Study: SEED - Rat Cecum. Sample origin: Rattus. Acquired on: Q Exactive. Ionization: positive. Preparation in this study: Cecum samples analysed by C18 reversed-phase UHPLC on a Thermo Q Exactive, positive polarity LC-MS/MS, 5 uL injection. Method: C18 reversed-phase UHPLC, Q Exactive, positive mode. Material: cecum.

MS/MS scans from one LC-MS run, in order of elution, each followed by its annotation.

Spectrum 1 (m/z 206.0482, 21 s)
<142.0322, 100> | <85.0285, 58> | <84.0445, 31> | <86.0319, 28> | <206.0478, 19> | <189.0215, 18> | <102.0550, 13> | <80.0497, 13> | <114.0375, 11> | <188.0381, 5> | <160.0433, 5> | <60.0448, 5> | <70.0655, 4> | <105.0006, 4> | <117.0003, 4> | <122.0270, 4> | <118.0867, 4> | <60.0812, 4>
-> The ion is C7H12NO4S+. Likely class: Carboxylic acids and derivatives. Estimated probability 0.99.
Annotated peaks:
60.0448 = C2H6NO+ (C5H6O3S lost)
70.0655 = C4H8N+ (C3H4O4S lost)
80.0497 = C5H6N+ (C2H6O4S lost)
84.0445 = C4H6NO+ (C3H6O3S lost)
85.0285 = C4H5O2+ (C3H7NO2S lost)
102.0550 = C4H8NO2+ (C3H4O2S lost)
105.0006 = C3H5O2S+ (C4H7NO2 lost)
114.0375 = C5H8NS+ (C2H4O4 lost)
117.0003 = C4H5O2S+ (C3H7NO2 lost)
142.0322 = C6H8NOS+ (CH2O2 + H2O lost)
160.0433 = C6H10NO2S+ (CH2O2 lost)
188.0381 = C7H10NO3S+ (H2O lost)
189.0215 = C7H9O4S+ (NH3 lost)
206.0478 = C7H12NO4S+ precursor
Candidates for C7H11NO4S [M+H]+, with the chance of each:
4-[[(1R)-1-carboxy-2-sulfanylethyl]amino]but-2-enoic acid, O=C(O)C=CCNC(CS)C(=O)O: 0.19
O=C(O)CCC1NC(C(=O)O)CS1 (in silico): 0.08
4-[(2R)-2-amino-2-carboxyethyl]sulfanylbut-2-enoic acid, NC(CSCC=CC(=O)O)C(=O)O: 0.04
NC(CSC1COC(=O)C1)C(=O)O (in silico): 0.03
other: 0.66

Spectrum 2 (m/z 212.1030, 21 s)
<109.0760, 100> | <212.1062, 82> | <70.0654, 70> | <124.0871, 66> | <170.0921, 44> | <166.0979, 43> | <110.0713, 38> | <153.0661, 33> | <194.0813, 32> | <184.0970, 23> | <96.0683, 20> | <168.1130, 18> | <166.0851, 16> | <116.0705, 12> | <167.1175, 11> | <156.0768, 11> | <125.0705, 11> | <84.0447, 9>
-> Unassigned.

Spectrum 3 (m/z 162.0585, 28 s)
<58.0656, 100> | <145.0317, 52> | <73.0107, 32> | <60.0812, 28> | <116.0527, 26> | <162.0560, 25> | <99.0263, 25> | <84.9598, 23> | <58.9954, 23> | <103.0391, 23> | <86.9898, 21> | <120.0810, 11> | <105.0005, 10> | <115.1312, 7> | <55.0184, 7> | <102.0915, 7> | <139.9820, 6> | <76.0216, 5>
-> Ion C6H12NO2S+, likely [M+H]+ of C6H11NO2S; structure open. Likely class: Carboxylic acids and derivatives. Estimated probability 0.86.
Annotated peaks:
55.0184 = C3H3O+ (C3H9NOS lost)
58.0656 = C3H8N+ (C3H4O2S lost)
58.9954 = C2H3S+ (C4H9NO2 lost)
60.0812 = C3H10N+ (C3H2O2S lost)
73.0107 = C3H5S+ (C3H7NO2 lost)
76.0216 = C2H6NS+ (C4H6O2 lost)
86.9898 = C3H3OS+ (C3H9NO lost)
99.0263 = C5H7S+ (CH5NO2 lost)
102.0915 = C5H12NO+ (COS lost)
105.0005 = C3H5O2S+ (C3H7N lost)
116.0527 = C5H10NS+ (CH2O2 lost)
145.0317 = C6H9O2S+ (NH3 lost)
Candidates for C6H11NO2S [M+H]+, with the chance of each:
CC1(C)NC(C(=O)O)CS1: 0.13
2-ethyl-1,3-thiazolidine-4-carboxylic acid, CCC1NC(C(=O)O)CS1: 0.12
other: 0.75

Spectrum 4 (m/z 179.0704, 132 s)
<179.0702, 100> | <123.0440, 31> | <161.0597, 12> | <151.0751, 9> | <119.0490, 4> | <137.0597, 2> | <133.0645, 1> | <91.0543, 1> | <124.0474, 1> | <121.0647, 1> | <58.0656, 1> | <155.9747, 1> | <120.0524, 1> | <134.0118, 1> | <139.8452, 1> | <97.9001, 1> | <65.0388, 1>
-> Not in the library, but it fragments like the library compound (O=C1CCc2ccc(O)cc2O1) offset by +14.0157 = +CH2. That gives C10H10O3 ([M+H]+). The scaffold is a hypothesis.
Annotated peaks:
119.0490 = C8H7O+ (C2H4O2 lost)
121.0647 = C8H9O+ (C2H2O2 lost)
123.0440 = C7H7O2+ (C3H4O lost)
133.0645 = C9H9O+ (CH2O2 lost)
137.0597 = C8H9O2+ (C2H2O lost)
151.0751 = C9H11O2+ (CO lost)
161.0597 = C10H9O2+ (H2O lost)
179.0702 = C10H11O3+ precursor

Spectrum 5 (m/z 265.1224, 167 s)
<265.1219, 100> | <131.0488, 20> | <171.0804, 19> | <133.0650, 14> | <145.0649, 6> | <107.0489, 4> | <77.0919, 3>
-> The ion is C18H17O2+. Estimated probability 1.00.
Annotated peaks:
107.0489 = C7H7O+ (C11H10O lost)
131.0488 = C9H7O+ (C9H10O lost)
133.0650 = C9H9O+ (C9H8O lost)
145.0649 = C10H9O+ (C8H8O lost)
171.0804 = C12H11O+ (C6H6O lost)
265.1219 = C18H17O2+ precursor

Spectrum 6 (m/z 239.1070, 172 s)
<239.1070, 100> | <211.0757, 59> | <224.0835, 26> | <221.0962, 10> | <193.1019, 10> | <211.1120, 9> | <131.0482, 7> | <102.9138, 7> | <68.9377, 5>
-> The ion is C16H15O2+. Estimated probability 1.00.
Annotated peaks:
131.0482 = C9H7O+ (C7H8O lost)
193.1019 = C15H13+ (CH2O2 lost)
211.0757 = C14H11O2+ (C2H4 lost)
211.1120 = C15H15O+ (CO lost)
221.0962 = C16H13O+ (H2O lost)
224.0835 = C15H12O2+•
239.1070 = C16H15O2+ precursor

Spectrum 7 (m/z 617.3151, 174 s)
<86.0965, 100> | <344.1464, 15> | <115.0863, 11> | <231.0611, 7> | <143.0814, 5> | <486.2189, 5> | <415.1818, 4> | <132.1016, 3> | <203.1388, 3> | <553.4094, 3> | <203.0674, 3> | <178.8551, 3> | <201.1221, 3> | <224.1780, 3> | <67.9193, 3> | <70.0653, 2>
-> Ion C26H45N6O11+, likely [M+H]+ of C26H44N6O11; structure open. Estimated probability 0.95.
Annotated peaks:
86.0965 = C5H12N+
115.0863 = C5H11N2O+
143.0814 = C6H11N2O2+
231.0611 = C8H11N2O6+
415.1818 = C17H27N4O8+
486.2189 = C20H32N5O9+ (C6H13NO2 lost)

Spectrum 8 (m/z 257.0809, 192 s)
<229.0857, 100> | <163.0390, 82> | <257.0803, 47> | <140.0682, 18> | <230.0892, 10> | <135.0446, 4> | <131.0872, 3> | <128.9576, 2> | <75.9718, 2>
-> The ion is C15H13O4+. Estimated probability 1.00.
Annotated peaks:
163.0390 = C9H7O3+ (C6H6O lost)
229.0857 = C14H13O3+ (CO lost)
257.0803 = C15H13O4+ precursor

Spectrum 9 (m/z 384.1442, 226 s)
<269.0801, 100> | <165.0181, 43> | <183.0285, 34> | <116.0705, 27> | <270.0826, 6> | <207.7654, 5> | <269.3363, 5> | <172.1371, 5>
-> C21H22NO6+ fits the precursor and fragments; [M+H]+ of C21H21NO6. Structure not assigned.
Annotated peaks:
116.0705 = C5H10NO2+
165.0181 = C8H5O4+
183.0285 = C8H7O5+
269.0801 = C16H13O4+ (C5H9NO2 lost)

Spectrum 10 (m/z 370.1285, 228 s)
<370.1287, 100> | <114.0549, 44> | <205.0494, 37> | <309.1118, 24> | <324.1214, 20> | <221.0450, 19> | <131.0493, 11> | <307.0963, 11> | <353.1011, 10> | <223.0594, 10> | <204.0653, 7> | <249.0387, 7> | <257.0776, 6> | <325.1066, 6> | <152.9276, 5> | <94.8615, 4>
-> The ion is C20H20NO6+. Estimated probability 0.94.
Annotated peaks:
114.0549 = C5H8NO2+
131.0493 = C9H7O+
204.0653 = C11H10NO3+ (C9H10O3 lost)
205.0494 = C11H9O4+ (C9H11NO2 lost)
221.0450 = C11H9O5+ (C9H11NO lost)
223.0594 = C11H11O5+ (C9H9NO lost)
249.0387 = C12H9O6+ (C8H11N lost)
307.0963 = C19H15O4+ (CH5NO2 lost)
309.1118 = C19H17O4+ (CH3NO2 lost)
325.1066 = C19H17O5+ (CH3NO lost)
353.1011 = C20H17O6+ (NH3 lost)
370.1287 = C20H20NO6+ precursor
